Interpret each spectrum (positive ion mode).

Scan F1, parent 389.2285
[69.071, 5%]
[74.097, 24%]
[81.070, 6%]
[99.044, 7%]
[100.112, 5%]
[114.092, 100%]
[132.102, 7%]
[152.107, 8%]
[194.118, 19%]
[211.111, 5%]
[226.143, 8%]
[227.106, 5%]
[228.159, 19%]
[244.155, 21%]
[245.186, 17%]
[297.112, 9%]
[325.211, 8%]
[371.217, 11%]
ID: C18H33N2O7+; most likely C18H32N2O7 as [M+H]+. No structure assigned. Elutes at 194 s.
Peak formulas, by exact mass: 245.186: C12H25N2O3+ | 244.155: C12H22NO4+ | 228.159: C12H22NO3+ | 227.106: C15H15O2+ | 194.118: C11H16NO2+ | 152.107: C9H14NO+ | 132.102: C6H14NO2+ | 114.092: C6H12NO+ | 100.112: C6H14N+ | 99.044: C5H7O2+ | 81.070: C6H9+ | 74.097: C4H12N+ | 69.071: C5H9+

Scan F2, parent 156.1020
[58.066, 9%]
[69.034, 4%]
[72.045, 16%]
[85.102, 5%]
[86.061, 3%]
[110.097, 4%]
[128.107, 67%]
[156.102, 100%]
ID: The ion is C8H14NO2+. Elutes at 185 s.
Peak formulas, by exact mass: 156.102: C8H14NO2+ (precursor) | 128.107: C7H14NO+ | 110.097: C7H12N+ | 86.061: C4H8NO+ | 85.102: C6H13+ | 72.045: C3H6NO+ | 69.034: C4H5O+ | 58.066: C3H8N+

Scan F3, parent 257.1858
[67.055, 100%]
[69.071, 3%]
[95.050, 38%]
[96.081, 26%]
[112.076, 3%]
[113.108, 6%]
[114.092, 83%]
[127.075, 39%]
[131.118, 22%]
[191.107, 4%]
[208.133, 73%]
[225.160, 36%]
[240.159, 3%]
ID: C13H25N2O3+; most likely C13H24N2O3 as [M+H]+. No structure assigned. Elutes at 199 s.
Peak formulas, by exact mass: 225.160: C12H21N2O2+ | 208.133: C12H18NO2+ | 131.118: C6H15N2O+ | 127.075: C7H11O2+ | 114.092: C6H12NO+ | 113.108: C6H13N2+ | 96.081: C6H10N+ | 95.050: C6H7O+ | 67.055: C5H7+

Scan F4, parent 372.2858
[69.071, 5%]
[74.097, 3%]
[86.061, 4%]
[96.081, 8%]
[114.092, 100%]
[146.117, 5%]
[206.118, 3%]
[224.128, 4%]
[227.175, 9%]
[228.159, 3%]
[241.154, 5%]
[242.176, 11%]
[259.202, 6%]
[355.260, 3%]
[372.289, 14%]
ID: C19H38N3O4+; most likely C19H37N3O4 as [M+H]+. No structure assigned. Elutes at 191 s.
Peak formulas, by exact mass: 372.289: C19H38N3O4+ (precursor) | 259.202: C13H27N2O3+ | 242.176: C13H24NO3+ | 227.175: C12H23N2O2+ | 146.117: C7H16NO2+ | 114.092: C6H12NO+ | 96.081: C6H10N+ | 69.071: C5H9+

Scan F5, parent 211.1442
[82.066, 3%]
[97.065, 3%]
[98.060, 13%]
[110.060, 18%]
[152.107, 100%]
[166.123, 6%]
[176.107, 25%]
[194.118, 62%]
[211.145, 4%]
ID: The ion is C11H19N2O2+. Elutes at 203 s.
Peak formulas, by exact mass: 211.145: C11H19N2O2+ (precursor) | 194.118: C11H16NO2+ | 176.107: C11H14NO+ | 166.123: C10H16NO+ | 152.107: C9H14NO+ | 110.060: C6H8NO+ | 98.060: C5H8NO+

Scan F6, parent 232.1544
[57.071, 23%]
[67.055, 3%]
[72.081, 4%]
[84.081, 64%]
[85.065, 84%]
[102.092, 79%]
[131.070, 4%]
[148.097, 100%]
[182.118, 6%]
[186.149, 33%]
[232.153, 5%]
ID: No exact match. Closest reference: Thr-C5:0, CCCCC(=O)NC(C(=O)O)C(C)O ([M+H]+ 204.1230), shifted by +28.0313 (+C2H4). Ion C11H22NO4+, neutral C11H21NO4. Treat the relationship as a lead only. Elutes at 193 s.
Peak formulas, by exact mass: 232.153: C11H22NO4+ (precursor) | 148.097: C6H14NO3+ | 102.092: C5H12NO+ | 85.065: C5H9O+ | 84.081: C5H10N+ | 57.071: C4H9+

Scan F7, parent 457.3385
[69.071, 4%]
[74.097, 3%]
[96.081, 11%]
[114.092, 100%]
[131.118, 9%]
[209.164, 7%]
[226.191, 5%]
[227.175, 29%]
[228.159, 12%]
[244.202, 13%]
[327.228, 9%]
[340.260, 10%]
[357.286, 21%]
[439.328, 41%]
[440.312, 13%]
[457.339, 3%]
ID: C23H45N4O5+; most likely C23H44N4O5 as [M+H]+. No structure assigned. Elutes at 200 s.
Peak formulas, by exact mass: 457.339: C23H45N4O5+ (precursor) | 440.312: C23H42N3O5+ | 439.328: C23H43N4O4+ | 357.286: C18H37N4O3+ | 340.260: C18H34N3O3+ | 244.202: C12H26N3O2+ | 228.159: C12H22NO3+ | 227.175: C12H23N2O2+ | 226.191: C12H24N3O+ | 131.118: C6H15N2O+ | 114.092: C6H12NO+ | 96.081: C6H10N+ | 69.071: C5H9+

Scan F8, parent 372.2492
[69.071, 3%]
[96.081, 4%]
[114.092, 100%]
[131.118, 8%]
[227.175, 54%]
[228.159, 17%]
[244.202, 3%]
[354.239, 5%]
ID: The ion is C18H34N3O5+. Elutes at 187 s.
Peak formulas, by exact mass: 354.239: C18H32N3O4+ | 228.159: C12H22NO3+ | 227.175: C12H23N2O2+ | 131.118: C6H15N2O+ | 114.092: C6H12NO+ | 96.081: C6H10N+

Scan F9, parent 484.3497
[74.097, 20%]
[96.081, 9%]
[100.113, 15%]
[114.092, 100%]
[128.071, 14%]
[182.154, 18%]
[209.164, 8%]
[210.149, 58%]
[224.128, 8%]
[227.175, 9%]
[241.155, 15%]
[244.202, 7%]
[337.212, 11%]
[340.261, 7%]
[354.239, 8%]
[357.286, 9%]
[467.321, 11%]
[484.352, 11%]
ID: C24H46N5O5+; most likely C24H45N5O5 as [M+H]+. No structure assigned. Elutes at 202 s.
Peak formulas, by exact mass: 484.352: C24H46N5O5+ (precursor) | 357.286: C18H37N4O3+ | 354.239: C18H32N3O4+ | 340.261: C18H34N3O3+ | 244.202: C12H26N3O2+ | 241.155: C12H21N2O3+ | 227.175: C12H23N2O2+ | 224.128: C12H18NO3+ | 210.149: C12H20NO2+ | 182.154: C11H20NO+ | 128.071: C6H10NO2+ | 114.092: C6H12NO+ | 100.113: C6H14N+ | 96.081: C6H10N+ | 74.097: C4H12N+

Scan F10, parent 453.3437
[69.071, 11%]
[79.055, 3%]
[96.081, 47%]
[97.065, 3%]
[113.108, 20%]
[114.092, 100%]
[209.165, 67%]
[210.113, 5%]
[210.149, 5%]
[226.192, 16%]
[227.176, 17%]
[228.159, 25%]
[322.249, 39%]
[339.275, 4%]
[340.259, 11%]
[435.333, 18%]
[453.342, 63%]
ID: The ion is C24H45N4O4+. Elutes at 204 s.
Peak formulas, by exact mass: 453.342: C24H45N4O4+ (precursor) | 435.333: C24H43N4O3+ | 340.259: C18H34N3O3+ | 322.249: C18H32N3O2+ | 228.159: C12H22NO3+ | 227.176: C12H23N2O2+ | 226.192: C12H24N3O+ | 210.149: C12H20NO2+ | 210.113: C11H16NO3+ | 209.165: C12H21N2O+ | 114.092: C6H12NO+ | 113.108: C6H13N2+ | 96.081: C6H10N+ | 69.071: C5H9+

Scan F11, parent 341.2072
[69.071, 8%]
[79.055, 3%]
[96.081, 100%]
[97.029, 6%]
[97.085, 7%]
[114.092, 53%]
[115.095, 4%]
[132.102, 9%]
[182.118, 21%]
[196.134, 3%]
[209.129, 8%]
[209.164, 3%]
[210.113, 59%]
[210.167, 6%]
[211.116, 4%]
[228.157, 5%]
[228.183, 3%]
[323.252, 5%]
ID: The ion is C17H29N2O5+. Elutes at 203 s.
Peak formulas, by exact mass: 210.113: C11H16NO3+ | 209.129: C11H17N2O2+ | 182.118: C10H16NO2+ | 132.102: C6H14NO2+ | 114.092: C6H12NO+ | 97.029: C5H5O2+ | 96.081: C6H10N+ | 69.071: C5H9+

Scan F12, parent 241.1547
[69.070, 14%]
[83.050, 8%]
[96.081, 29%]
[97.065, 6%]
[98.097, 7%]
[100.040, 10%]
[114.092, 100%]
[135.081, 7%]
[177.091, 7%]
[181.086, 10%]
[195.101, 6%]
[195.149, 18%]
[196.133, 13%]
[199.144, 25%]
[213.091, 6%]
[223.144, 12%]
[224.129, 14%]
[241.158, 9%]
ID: The ion is C12H21N2O3+. Elutes at 198 s.
Peak formulas, by exact mass: 241.158: C12H21N2O3+ (precursor) | 224.129: C12H18NO3+ | 223.144: C12H19N2O2+ | 199.144: C10H19N2O2+ | 196.133: C11H18NO2+ | 195.149: C11H19N2O+ | 195.101: C11H15O3+ | 181.086: C10H13O3+ | 177.091: C11H13O2+ | 135.081: C9H11O+ | 114.092: C6H12NO+ | 100.040: C4H6NO2+ | 98.097: C6H12N+ | 97.065: C6H9O+ | 96.081: C6H10N+ | 83.050: C5H7O+ | 69.070: C5H9+

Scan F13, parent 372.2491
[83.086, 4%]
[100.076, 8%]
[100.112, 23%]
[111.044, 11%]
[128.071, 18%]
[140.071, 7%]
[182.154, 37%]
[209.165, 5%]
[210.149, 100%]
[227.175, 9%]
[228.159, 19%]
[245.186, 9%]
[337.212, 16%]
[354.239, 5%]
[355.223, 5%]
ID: The ion is C18H34N3O5+. Class: Fatty Acyls. Elutes at 199 s.
Peak formulas, by exact mass: 355.223: C18H31N2O5+ | 354.239: C18H32N3O4+ | 337.212: C18H29N2O4+ | 245.186: C12H25N2O3+ | 228.159: C12H22NO3+ | 227.175: C12H23N2O2+ | 210.149: C12H20NO2+ | 209.165: C12H21N2O+ | 182.154: C11H20NO+ | 140.071: C7H10NO2+ | 128.071: C6H10NO2+ | 111.044: C6H7O2+ | 100.112: C6H14N+ | 100.076: C5H10NO+ | 83.086: C6H11+

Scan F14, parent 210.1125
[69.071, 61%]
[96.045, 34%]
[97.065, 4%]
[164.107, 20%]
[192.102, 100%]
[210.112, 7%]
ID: C11H16NO3+; most likely C11H15NO3 as [M+H]+. No structure assigned. Elutes at 196 s.
Chance of each structure for C11H15NO3 [M+H]+: 6-(2-oxo-1-pyridinyl)hexanoic acid, O=C(O)CCCCCn1ccccc1=O: 0.09 | 6-(2-methylidene-5-oxopyrrol-1-yl)hexanoic acid, C=C1C=CC(=O)N1CCCCCC(=O)O: 0.05 | none of these: 0.86
Peak formulas, by exact mass: 210.112: C11H16NO3+ (precursor) | 192.102: C11H14NO2+ | 164.107: C10H14NO+ | 96.045: C5H6NO+ | 69.071: C5H9+

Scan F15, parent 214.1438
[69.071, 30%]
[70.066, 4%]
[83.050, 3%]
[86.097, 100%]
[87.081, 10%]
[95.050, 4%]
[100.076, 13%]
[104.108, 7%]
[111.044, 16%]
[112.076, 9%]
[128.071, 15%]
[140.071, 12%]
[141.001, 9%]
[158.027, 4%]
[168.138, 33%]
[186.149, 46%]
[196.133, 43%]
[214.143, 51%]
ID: The ion is C11H20NO3+. Elutes at 204 s.
Peak formulas, by exact mass: 214.143: C11H20NO3+ (precursor) | 196.133: C11H18NO2+ | 186.149: C10H20NO2+ | 168.138: C10H18NO+ | 140.071: C7H10NO2+ | 128.071: C6H10NO2+ | 112.076: C6H10NO+ | 111.044: C6H7O2+ | 104.108: C5H14NO+ | 100.076: C5H10NO+ | 87.081: C5H11O+ | 86.097: C5H12N+ | 69.071: C5H9+

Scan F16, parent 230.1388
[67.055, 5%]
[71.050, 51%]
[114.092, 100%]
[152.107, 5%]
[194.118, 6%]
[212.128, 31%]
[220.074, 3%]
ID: C11H20NO4+; most likely C11H19NO4 as [M+H]+. No structure assigned. Elutes at 189 s.
Chance of each structure for C11H19NO4 [M+H]+: CC(=O)CCC(=O)NCCCCCC(=O)O (in silico): 0.12 | none of these: 0.88
Peak formulas, by exact mass: 212.128: C11H18NO3+ | 194.118: C11H16NO2+ | 152.107: C9H14NO+ | 114.092: C6H12NO+ | 71.050: C4H7O+ | 67.055: C5H7+

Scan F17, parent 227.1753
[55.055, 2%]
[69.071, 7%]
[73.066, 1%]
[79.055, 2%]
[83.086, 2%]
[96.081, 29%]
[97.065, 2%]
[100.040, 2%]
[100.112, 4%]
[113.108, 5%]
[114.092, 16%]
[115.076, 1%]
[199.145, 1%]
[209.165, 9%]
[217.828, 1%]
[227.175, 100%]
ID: The ion is C12H23N2O2+. Elutes at 182 s.
Peak formulas, by exact mass: 227.175: C12H23N2O2+ (precursor) | 209.165: C12H21N2O+ | 115.076: C6H11O2+ | 114.092: C6H12NO+ | 113.108: C6H13N2+ | 100.112: C6H14N+ | 100.040: C4H6NO2+ | 97.065: C6H9O+ | 96.081: C6H10N+ | 83.086: C6H11+ | 79.055: C6H7+ | 69.071: C5H9+ | 55.055: C4H7+

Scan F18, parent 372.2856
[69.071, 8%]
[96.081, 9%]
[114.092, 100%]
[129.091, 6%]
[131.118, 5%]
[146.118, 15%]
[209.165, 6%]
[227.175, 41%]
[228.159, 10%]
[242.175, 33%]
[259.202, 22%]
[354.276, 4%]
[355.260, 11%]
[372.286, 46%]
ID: C19H38N3O4+; most likely C19H37N3O4 as [M+H]+. No structure assigned. Elutes at 184 s.
Peak formulas, by exact mass: 372.286: C19H38N3O4+ (precursor) | 355.260: C19H35N2O4+ | 259.202: C13H27N2O3+ | 242.175: C13H24NO3+ | 228.159: C12H22NO3+ | 227.175: C12H23N2O2+ | 209.165: C12H21N2O+ | 146.118: C7H16NO2+ | 131.118: C6H15N2O+ | 129.091: C7H13O2+ | 114.092: C6H12NO+ | 96.081: C6H10N+ | 69.071: C5H9+

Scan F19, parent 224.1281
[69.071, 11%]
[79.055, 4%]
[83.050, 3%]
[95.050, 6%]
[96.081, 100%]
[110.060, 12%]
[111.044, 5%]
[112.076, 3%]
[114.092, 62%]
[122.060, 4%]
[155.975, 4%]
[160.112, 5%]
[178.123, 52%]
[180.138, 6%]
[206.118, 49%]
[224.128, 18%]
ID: The ion is C12H18NO3+. Elutes at 182 s.
Peak formulas, by exact mass: 224.128: C12H18NO3+ (precursor) | 206.118: C12H16NO2+ | 180.138: C11H18NO+ | 178.123: C11H16NO+ | 160.112: C11H14N+ | 122.060: C7H8NO+ | 114.092: C6H12NO+ | 111.044: C6H7O2+ | 110.060: C6H8NO+ | 96.081: C6H10N+ | 95.050: C6H7O+ | 79.055: C6H7+ | 69.071: C5H9+

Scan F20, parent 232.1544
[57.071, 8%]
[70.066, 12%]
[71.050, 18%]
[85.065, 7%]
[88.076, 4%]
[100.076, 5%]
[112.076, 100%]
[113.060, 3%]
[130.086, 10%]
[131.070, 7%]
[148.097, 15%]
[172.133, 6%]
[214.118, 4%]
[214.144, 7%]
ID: The ion is C11H22NO4+. Elutes at 180 s.
Peak formulas, by exact mass: 214.144: C11H20NO3+ | 172.133: C9H18NO2+ | 148.097: C6H14NO3+ | 131.070: C6H11O3+ | 130.086: C6H12NO2+ | 112.076: C6H10NO+ | 100.076: C5H10NO+ | 88.076: C4H10NO+ | 85.065: C5H9O+ | 71.050: C4H7O+ | 70.066: C4H8N+ | 57.071: C4H9+

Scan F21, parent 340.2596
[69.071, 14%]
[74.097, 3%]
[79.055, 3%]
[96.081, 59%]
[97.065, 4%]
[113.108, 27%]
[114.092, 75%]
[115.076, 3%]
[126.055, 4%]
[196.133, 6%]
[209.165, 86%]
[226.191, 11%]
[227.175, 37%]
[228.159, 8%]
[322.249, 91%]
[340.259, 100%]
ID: The ion is C18H34N3O3+. Class: Lactams. Elutes at 181 s.
Peak formulas, by exact mass: 340.259: C18H34N3O3+ (precursor) | 322.249: C18H32N3O2+ | 228.159: C12H22NO3+ | 227.175: C12H23N2O2+ | 226.191: C12H24N3O+ | 209.165: C12H21N2O+ | 196.133: C11H18NO2+ | 114.092: C6H12NO+ | 113.108: C6H13N2+ | 96.081: C6H10N+ | 69.071: C5H9+

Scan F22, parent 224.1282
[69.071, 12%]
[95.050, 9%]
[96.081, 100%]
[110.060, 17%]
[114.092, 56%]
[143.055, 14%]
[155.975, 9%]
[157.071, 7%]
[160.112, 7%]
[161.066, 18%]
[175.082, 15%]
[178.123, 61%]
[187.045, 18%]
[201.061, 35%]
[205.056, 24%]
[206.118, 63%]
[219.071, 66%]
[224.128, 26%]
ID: The ion is C12H18NO3+. Elutes at 189 s.
Peak formulas, by exact mass: 224.128: C12H18NO3+ (precursor) | 206.118: C12H16NO2+ | 178.123: C11H16NO+ | 160.112: C11H14N+ | 114.092: C6H12NO+ | 110.060: C6H8NO+ | 96.081: C6H10N+ | 95.050: C6H7O+ | 69.071: C5H9+

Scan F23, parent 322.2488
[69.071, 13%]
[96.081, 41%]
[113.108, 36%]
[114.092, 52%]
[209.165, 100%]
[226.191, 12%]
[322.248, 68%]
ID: Ion formula probably C18H32N3O2+. Elutes at 184 s.
Peak formulas, by exact mass: 322.248: C18H32N3O2+ (precursor) | 226.191: C12H24N3O+ | 209.165: C12H21N2O+ | 114.092: C6H12NO+ | 113.108: C6H13N2+ | 96.081: C6H10N+ | 69.071: C5H9+

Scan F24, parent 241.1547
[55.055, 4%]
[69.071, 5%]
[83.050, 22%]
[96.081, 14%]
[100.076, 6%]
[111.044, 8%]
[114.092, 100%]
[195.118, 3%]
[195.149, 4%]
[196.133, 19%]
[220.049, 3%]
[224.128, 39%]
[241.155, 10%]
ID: The ion is C12H21N2O3+. Elutes at 204 s.
Chance of each structure for C12H20N2O3 [M+H]+: O=C1CCCCC(=O)NC(=O)CCCCCN1 (in silico): 0.13 | none of these: 0.87
Peak formulas, by exact mass: 241.155: C12H21N2O3+ (precursor) | 224.128: C12H18NO3+ | 196.133: C11H18NO2+ | 114.092: C6H12NO+ | 111.044: C6H7O2+ | 100.076: C5H10NO+ | 96.081: C6H10N+ | 83.050: C5H7O+ | 69.071: C5H9+

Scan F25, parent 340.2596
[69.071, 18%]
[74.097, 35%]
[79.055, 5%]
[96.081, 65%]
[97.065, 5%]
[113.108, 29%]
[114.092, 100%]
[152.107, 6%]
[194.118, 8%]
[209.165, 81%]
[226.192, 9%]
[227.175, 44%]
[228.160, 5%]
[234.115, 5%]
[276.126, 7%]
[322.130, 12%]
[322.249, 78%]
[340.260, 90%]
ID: The ion is C18H34N3O3+. Elutes at 192 s.
Peak formulas, by exact mass: 340.260: C18H34N3O3+ (precursor) | 322.249: C18H32N3O2+ | 228.160: C12H22NO3+ | 227.175: C12H23N2O2+ | 226.192: C12H24N3O+ | 209.165: C12H21N2O+ | 194.118: C11H16NO2+ | 152.107: C9H14NO+ | 114.092: C6H12NO+ | 113.108: C6H13N2+ | 97.065: C6H9O+ | 96.081: C6H10N+ | 79.055: C6H7+ | 74.097: C4H12N+ | 69.071: C5H9+

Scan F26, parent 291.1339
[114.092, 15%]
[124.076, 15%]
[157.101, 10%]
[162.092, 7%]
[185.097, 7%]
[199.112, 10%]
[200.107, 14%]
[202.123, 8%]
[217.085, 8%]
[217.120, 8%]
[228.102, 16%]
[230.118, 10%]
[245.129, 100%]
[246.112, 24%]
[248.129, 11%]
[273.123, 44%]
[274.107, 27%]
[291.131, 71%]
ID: Unassigned. Elutes at 197 s.

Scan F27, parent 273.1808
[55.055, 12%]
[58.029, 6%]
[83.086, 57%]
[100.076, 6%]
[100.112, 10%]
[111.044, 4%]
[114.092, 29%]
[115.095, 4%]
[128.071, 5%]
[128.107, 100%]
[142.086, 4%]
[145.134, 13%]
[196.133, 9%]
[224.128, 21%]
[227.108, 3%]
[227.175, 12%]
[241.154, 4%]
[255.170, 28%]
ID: C13H25N2O4+; most likely C13H24N2O4 as [M+H]+. No structure assigned. Elutes at 186 s.
Peak formulas, by exact mass: 255.170: C13H23N2O3+ | 227.175: C12H23N2O2+ | 224.128: C12H18NO3+ | 196.133: C11H18NO2+ | 145.134: C7H17N2O+ | 142.086: C7H12NO2+ | 128.107: C7H14NO+ | 128.071: C6H10NO2+ | 114.092: C6H12NO+ | 111.044: C6H7O2+ | 100.112: C6H14N+ | 100.076: C5H10NO+ | 83.086: C6H11+ | 58.029: C2H4NO+ | 55.055: C4H7+

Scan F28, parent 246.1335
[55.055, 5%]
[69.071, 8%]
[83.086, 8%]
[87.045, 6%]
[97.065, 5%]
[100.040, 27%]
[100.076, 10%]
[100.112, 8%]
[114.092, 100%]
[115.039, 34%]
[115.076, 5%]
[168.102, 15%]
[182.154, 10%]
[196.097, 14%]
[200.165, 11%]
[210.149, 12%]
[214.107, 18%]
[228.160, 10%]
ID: C11H20NO5+; most likely C11H19NO5 as [M+H]+. No structure assigned. Elutes at 182 s.
Peak formulas, by exact mass: 214.107: C10H16NO4+ | 196.097: C10H14NO3+ | 168.102: C9H14NO2+ | 115.076: C6H11O2+ | 115.039: C5H7O3+ | 114.092: C6H12NO+ | 100.112: C6H14N+ | 100.076: C5H10NO+ | 100.040: C4H6NO2+ | 97.065: C6H9O+ | 87.045: C4H7O2+ | 83.086: C6H11+ | 69.071: C5H9+ | 55.055: C4H7+

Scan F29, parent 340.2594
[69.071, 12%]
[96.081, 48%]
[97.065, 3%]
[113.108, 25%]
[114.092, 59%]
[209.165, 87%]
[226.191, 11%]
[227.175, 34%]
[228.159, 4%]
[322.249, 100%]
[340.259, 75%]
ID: The ion is C18H34N3O3+. Class: Lactams. Elutes at 186 s.
Peak formulas, by exact mass: 340.259: C18H34N3O3+ (precursor) | 322.249: C18H32N3O2+ | 227.175: C12H23N2O2+ | 226.191: C12H24N3O+ | 209.165: C12H21N2O+ | 114.092: C6H12NO+ | 113.108: C6H13N2+ | 96.081: C6H10N+ | 69.071: C5H9+

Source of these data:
Source given for the study: environmental samples
Instrument: Q Exactive
Study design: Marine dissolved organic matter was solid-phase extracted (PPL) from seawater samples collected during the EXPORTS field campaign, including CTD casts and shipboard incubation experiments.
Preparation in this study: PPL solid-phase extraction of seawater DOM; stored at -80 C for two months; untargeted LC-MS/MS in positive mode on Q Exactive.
Sample metadata: setting: shipboard incubation experiment; method: LC-MS/MS positive mode, Q Exactive; material: seawater dissolved organic matter (PPL extract)
Dataset: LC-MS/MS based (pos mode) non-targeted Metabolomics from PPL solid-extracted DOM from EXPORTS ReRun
